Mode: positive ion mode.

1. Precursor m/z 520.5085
83.085 21
252.265 124 C17H34N+
253.269 43
256.264 34
264.267 999 C18H34N+
265.269 218
266.271 29
280.264 24
282.279 142 C18H36NO+
283.283 31
499.469 25
502.496 71 C34H64NO+ loss of H2O
518.494 25
520.507 886 precursor
Assignment: Composition C34H66NO2+; not identified further. Class: Sphingolipids. Eluted at 13.8 min.

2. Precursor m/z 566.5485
123.115 25 C9H15+
147.119 20
196.780 27
251.129 20
252.269 20
256.256 34
262.248 38 C18H32N+
264.234 17
264.271 66
270.284 20
280.263 40 C18H34NO+
282.275 312 C18H36NO+
283.279 40
284.299 25
300.289 499 C18H38NO2+
301.287 36 C22H37+
310.309 69 C20H40NO+
546.522 129
547.519 27
548.530 35 C36H70NO2+ loss of H2O
549.541 34
566.548 999 precursor
Assignment: Composition C36H72NO3+; not identified further. Eluted at 14.2 min.

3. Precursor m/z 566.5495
252.267 40 C17H34N+
262.250 119 C18H32N+
263.253 28
264.267 256 C18H34N+
265.272 58
266.277 19
270.274 29
280.263 26 C18H34NO+
282.276 229 C18H36NO+
283.282 57
300.288 284 C18H38NO2+
301.294 55
309.301 15
310.306 25 C20H40NO+
311.305 24
312.243 15
528.518 46
546.524 367
547.524 166
548.540 35 C36H70NO2+ loss of H2O
564.542 26
566.549 999 precursor
Assignment: Level 3: Cer 36:1;O2 | C36H71NO3 | [M+H]+. Eluted at 14.0 min.

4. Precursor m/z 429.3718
95.087 28
136.089 59
137.095 49 C9H13O+
163.110 71 C11H15O+
164.083 115
165.089 764 C10H13O2+
166.093 56
173.135 37
175.107 56
177.090 77 C11H13O2+
177.122 31
187.111 29
190.098 30
191.107 67 C12H15O2+
201.130 32
205.119 60 C13H17O2+
219.133 34
233.147 38
303.227 34 C20H31O2+
399.341 28
427.369 112
429.373 999
Assignment: Composition C29H49O2+; not identified further. Eluted at 13.5 min.

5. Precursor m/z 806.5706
124.997 30
146.978 22
184.071 999 C5H15NO4P+
185.076 86
235.132 20
526.253 60 C26H41NO8P+
527.260 32
621.486 25
639.502 23
804.550 83
806.570 338 precursor
Assignment: C46H81NO8P+; most likely C46H80NO8P as [M+H]+. No structure assigned. Class: Glycerophospholipids. Eluted at 14.4 min.

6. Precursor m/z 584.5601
95.084 12
252.266 23 C17H34N+
253.265 11
264.266 150 C18H34N+
265.251 59 C18H33O+
266.253 13
270.275 30
282.277 248 C18H36NO+
283.282 36
284.291 75 C18H38NO+
285.294 17
300.287 192 C18H38NO2+
301.289 52
318.297 97 C18H40NO3+
319.301 28
548.540 58 C36H70NO2+ loss of 2 H2O
549.539 26
566.549 351 C36H72NO3+ loss of H2O
567.551 108
568.549 16
581.532 32
584.560 999 precursor
Assignment: C36H73NO4, [M+H]+: Cer 36:0;O3 or an isomer (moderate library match). Sum composition; the individual chains are not resolved. (ceramide). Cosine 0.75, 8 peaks. Eluted at 14.2 min.

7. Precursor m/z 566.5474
83.083 10
90.055 8
236.235 9
252.267 48 C17H34N+
253.269 10
254.275 14
256.266 7
264.263 20
270.274 21
282.277 245 C18H36NO+
283.279 60
298.269 14 C18H36NO2+
300.286 323 C18H38NO2+
301.289 61
302.294 14
310.306 58 C20H40NO+
311.307 15
530.523 10
548.539 17 C36H70NO2+ loss of H2O
549.537 10
564.533 28
566.547 999 precursor
Assignment: Composition C36H72NO3+; not identified further. Eluted at 14.6 min.

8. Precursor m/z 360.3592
91.053 45 C7H7+
119.083 308 C9H11+
122.007 19
240.268 81 C16H34N+
242.287 40
268.188 47
268.296 216 C18H38N+ loss of C7H8
270.296 43
328.295 47
329.217 45
344.157 66
344.782 42
356.996 26
358.279 40
360.360 999 precursor
Assignment: Composition C25H46N+; not identified further. Class: Benzene and substituted derivatives. Eluted at 14.4 min.

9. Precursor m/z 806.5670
145.987 26
184.071 999 C5H15NO4P+
185.077 29
186.075 45
216.126 26
365.151 27
387.260 25
390.248 22
431.380 23
479.361 41 C29H52O3P+
496.342 35
530.404 22
537.477 23
621.502 38
641.533 22
757.821 23
801.607 35
803.583 68
804.546 169
804.629 29
806.564 463 precursor
Assignment: phosphatidylcholine; PC 38:6; C46H80NO8P; [M+H]+. Eluted at 14.4 min.

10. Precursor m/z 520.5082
252.267 130 C17H34N+
253.276 46
264.266 999 C18H34N+
265.270 252
282.275 202 C18H36NO+
283.283 29
499.470 24
502.498 85 C34H64NO+ loss of H2O
503.499 21
518.478 24
520.506 705 precursor
Assignment: Composition C34H66NO2+; not identified further. Class: Sphingolipids. Eluted at 13.9 min.

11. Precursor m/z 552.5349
95.083 73 C7H11+
137.136 120
161.131 93 C12H17+
240.106 86
250.248 282 C17H32N+
251.251 80
255.120 116
256.265 80
264.264 488 C18H34N+
265.271 335
266.270 90
278.289 329
282.275 319 C18H36NO+
285.291 70
301.295 100
447.324 86
518.521 73
534.519 999 C35H68NO2+ loss of H2O
535.521 269
537.531 73
550.616 186
552.530 179 precursor
Assignment: [M+H]+ of Cer 35:1;O2, C35H69NO3 (rule-based lipid annotation). Eluted at 14.3 min.

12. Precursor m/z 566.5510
95.085 18 C7H11+
250.250 23 C17H32N+
252.266 37 C17H34N+
262.251 151 C18H32N+
263.252 37
264.266 343 C18H34N+
265.270 94
266.272 21
270.273 22
280.259 57 C18H34NO+
282.277 229 C18H36NO+
283.281 72
300.287 276 C18H38NO2+
301.292 53
310.308 31 C20H40NO+
312.252 29 C18H34NO3+
529.524 22
546.523 416
547.529 208
548.520 52
564.557 19
566.550 999 precursor
Assignment: [M+H]+ of Cer 36:1;O2, C36H71NO3 (rule-based lipid annotation). Only the total of carbons and double bonds is known. Eluted at 14.0 min.

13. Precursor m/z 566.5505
107.083 26 C8H11+
250.247 29
252.267 79 C17H34N+
262.252 179 C18H32N+
263.259 28
264.267 339 C18H34N+
265.269 44
270.276 57 C17H36NO+
280.259 44 C18H34NO+
282.276 364 C18H36NO+
283.282 82
300.288 306 C18H38NO2+
301.295 90
302.289 19
310.306 62 C20H40NO+
489.422 22
528.508 20
546.523 365
547.525 125
548.533 28 C36H70NO2+ loss of H2O
563.459 20
566.548 999 precursor
Assignment: Level 3: Cer 36:1;O2 | C36H71NO3 | [M+H]+. Sum composition; the individual chains are not resolved. Eluted at 13.9 min.

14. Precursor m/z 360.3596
91.055 19 C7H7+
117.064 17
119.084 270 C9H11+
120.091 12
154.882 19
156.189 19
186.985 16
198.008 17
226.946 21
240.232 15
240.269 143 C16H34N+
242.243 14
249.070 9
268.299 114 C18H38N+ loss of C7H8
269.303 25
301.064 17
358.240 14
358.265 13
360.359 999 precursor
Assignment: Composition C25H46N+; not identified further. Class: Benzene and substituted derivatives. Eluted at 14.6 min.

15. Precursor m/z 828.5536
86.095 80 C5H12N+
125.002 18
146.980 212 C2H5NaO4P+
184.071 239
185.076 19
286.987 19
513.236 36
623.502 81
624.508 26
645.484 332
646.489 116
647.499 41
693.568 126
694.569 18
769.481 302
770.484 96
771.490 46 C43H73NaO8P+ loss of C3H7N
772.473 17
825.541 18
825.572 26
826.487 21
828.552 999 precursor
Assignment: Composition C46H80NNaO8P+; not identified further. Class: Glycerophospholipids. Eluted at 14.6 min.

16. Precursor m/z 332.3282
81.070 34 C6H9+
91.052 48 C7H7+
119.084 363 C9H11+
120.087 92
136.113 29
213.240 22
221.224 31 C16H29+
240.264 115 C16H34N+ loss of C7H8
244.145 19
313.282 17
332.329 999 precursor
Assignment: Composition C23H42N+; not identified further. Class: Benzene and substituted derivatives. Eluted at 14.5 min.

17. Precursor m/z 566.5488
83.085 8
138.138 8
244.066 8
252.266 19 C17H34N+
254.278 9
264.267 40 C18H34N+
270.277 45 C17H36NO+
271.280 9
282.276 197 C18H36NO+
283.281 44
284.285 7
294.274 8
298.270 9
300.287 351 C18H38NO2+
301.289 44
310.303 64
311.310 10
342.296 11
548.523 14
550.513 9
564.533 14
566.547 999 precursor
Assignment: Composition C36H72NO3+; not identified further. Eluted at 14.6 min.

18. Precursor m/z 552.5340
117.911 59
250.249 307 C17H32N+
251.255 221
252.262 126
256.257 145
264.268 720 C18H34N+
265.269 170
266.278 58
268.261 96 C17H34NO+
270.282 53
278.280 188 C19H36N+
279.291 56
284.296 59
296.290 108 C19H38NO+
298.277 52
516.513 119 C35H66NO+ loss of 2 H2O
517.519 58
534.522 999 C35H68NO2+ loss of H2O
535.528 258
536.524 113
550.624 160
552.535 87 precursor
Assignment: Level 3: Cer 35:1;O2 | C35H69NO3 | [M+H]+. Sum composition; the individual chains are not resolved. Eluted at 14.3 min.

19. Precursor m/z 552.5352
121.105 49
138.125 53 C9H16N+
203.176 55 C15H23+
238.252 80 C16H32N+
250.250 467 C17H32N+
251.254 157
264.265 966 C18H34N+
265.233 57
265.273 146
268.261 229 C17H34NO+
278.277 107
280.258 88 C18H34NO+
282.255 64
296.304 68
298.276 77
517.536 50
534.522 999 C35H68NO2+ loss of H2O
535.527 393
536.525 121
549.333 85
550.620 108
552.535 193 precursor
Assignment: C35H70NO3+; most likely C35H69NO3 as [M+H]+. No structure assigned. Class: Sphingolipids. Eluted at 14.3 min.

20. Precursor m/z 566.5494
184.212 15
252.269 52 C17H34N+
262.250 53 C18H32N+
264.265 350 C18H34N+
265.267 120
266.272 15
270.274 32 C17H36NO+
282.277 248 C18H36NO+
283.276 19
300.288 262 C18H38NO2+
301.288 68 C22H37+
310.308 30 C20H40NO+
525.302 15
528.516 24
529.516 33
546.452 21
546.522 297
547.410 15
547.527 125
548.519 45
550.536 16
566.547 999 precursor
Assignment: Head-group and chain ions give ceramide: Cer 18:1;O2/18:0, C36H71NO3, [M+H]+. Double-bond positions are not determined. Eluted at 14.0 min.

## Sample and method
Species: Mus musculus
Instrument: maXis
Preparation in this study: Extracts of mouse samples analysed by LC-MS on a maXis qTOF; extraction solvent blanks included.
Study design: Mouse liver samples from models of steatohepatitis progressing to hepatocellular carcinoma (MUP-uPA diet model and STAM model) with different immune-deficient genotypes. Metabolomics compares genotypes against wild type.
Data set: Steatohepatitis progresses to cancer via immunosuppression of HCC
Keywords: HCC, NAFLD, NASH
Accession: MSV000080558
